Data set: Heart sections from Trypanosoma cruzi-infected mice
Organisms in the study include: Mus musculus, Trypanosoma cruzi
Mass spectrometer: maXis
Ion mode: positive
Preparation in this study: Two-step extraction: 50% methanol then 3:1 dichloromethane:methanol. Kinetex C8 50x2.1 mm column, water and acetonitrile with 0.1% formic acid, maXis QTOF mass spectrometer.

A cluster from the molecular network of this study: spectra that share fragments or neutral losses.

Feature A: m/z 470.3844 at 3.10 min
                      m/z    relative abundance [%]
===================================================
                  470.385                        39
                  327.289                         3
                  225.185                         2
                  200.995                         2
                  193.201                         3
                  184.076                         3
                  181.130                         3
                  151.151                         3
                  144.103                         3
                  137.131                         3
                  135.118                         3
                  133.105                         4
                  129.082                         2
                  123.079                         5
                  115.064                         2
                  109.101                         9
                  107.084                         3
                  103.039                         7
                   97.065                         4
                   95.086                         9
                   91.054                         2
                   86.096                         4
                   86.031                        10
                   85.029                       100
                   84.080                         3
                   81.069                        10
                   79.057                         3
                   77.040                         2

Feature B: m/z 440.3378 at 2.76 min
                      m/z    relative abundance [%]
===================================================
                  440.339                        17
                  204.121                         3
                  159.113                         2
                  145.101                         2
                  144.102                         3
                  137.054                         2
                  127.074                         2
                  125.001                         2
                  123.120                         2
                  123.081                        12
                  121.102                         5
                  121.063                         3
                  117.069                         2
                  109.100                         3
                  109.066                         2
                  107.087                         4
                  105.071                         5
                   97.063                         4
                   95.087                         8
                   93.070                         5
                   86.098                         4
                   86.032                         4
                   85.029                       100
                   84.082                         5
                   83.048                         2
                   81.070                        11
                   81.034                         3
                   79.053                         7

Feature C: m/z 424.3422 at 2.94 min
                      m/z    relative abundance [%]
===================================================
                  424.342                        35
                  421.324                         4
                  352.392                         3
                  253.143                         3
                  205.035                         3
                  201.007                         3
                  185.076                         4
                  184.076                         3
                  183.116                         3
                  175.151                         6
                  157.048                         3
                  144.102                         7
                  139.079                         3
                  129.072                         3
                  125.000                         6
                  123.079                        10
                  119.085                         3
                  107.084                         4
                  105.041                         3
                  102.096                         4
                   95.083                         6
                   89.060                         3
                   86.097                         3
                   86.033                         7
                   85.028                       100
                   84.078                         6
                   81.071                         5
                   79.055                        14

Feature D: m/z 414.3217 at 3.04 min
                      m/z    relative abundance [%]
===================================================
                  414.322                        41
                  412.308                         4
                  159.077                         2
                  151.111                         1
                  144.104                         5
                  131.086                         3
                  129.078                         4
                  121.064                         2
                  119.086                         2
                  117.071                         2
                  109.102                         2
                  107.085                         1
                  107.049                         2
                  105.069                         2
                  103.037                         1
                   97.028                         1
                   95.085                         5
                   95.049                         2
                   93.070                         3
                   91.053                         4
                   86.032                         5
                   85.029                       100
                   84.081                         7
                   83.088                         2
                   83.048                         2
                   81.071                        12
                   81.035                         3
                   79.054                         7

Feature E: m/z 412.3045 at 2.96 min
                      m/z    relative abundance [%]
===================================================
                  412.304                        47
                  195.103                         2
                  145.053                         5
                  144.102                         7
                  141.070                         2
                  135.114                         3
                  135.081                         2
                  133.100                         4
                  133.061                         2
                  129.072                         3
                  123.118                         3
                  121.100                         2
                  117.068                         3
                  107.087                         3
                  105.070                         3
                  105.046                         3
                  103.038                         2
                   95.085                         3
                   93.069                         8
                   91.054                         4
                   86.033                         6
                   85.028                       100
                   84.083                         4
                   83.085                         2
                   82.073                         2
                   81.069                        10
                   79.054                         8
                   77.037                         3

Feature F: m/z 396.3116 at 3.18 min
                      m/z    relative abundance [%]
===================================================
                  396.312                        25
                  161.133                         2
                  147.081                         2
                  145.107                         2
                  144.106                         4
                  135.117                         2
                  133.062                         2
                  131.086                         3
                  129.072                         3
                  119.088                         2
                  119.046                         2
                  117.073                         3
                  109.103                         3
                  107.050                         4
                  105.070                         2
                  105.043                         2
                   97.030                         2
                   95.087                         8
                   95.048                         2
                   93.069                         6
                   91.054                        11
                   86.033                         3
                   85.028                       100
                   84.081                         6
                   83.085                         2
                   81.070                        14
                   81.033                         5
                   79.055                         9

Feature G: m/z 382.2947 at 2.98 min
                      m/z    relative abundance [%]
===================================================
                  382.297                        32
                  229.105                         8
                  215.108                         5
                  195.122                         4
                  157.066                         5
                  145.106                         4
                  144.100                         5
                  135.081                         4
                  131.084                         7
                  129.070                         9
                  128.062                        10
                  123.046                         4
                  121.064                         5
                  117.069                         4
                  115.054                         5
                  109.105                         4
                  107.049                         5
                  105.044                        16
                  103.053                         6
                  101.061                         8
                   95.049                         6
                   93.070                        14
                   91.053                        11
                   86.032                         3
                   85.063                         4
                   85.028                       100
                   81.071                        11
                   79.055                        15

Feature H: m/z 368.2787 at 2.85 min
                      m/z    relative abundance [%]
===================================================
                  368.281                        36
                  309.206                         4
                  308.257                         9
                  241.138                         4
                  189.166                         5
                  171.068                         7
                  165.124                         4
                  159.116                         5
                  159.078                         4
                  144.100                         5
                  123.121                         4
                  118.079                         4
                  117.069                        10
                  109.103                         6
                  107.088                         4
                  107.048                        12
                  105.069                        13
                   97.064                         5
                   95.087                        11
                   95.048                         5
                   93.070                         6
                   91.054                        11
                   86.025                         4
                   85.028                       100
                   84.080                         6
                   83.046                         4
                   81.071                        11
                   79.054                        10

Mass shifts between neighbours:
E = F +O (15.993)
A = E +C4H10 (58.080)
D = F +H2O (18.010)
F = G +CH2 (14.017)
F = H +C2H4 (28.033)
C = F +C2H4 (28.031)
B = D +C2H2 (26.016)

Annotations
E: acylcarnitine; CAR 16:2;O; C23H41NO5; [M+H]+.
F: Composition C23H42NO4+; not identified further. Likely class: Fatty Acyls.
A: Fragments are those of a acylcarnitine. Mass fits CAR 20:1;O, C27H51NO5, as [M+H]+.
D: Best ion formula, uncertain: C23H44NO5+.
G: Composition C22H40NO4+; not identified further. Likely class: Fatty Acyls. (p = 0.99)
H: Lipid: CAR 14:2 (C21H37NO4, [M+H]+).
C: Composition C25H46NO4+; not identified further. Likely class: Fatty Acyls.
B: Lipid: CAR 18:2;O (C25H45NO5, [M+H]+).
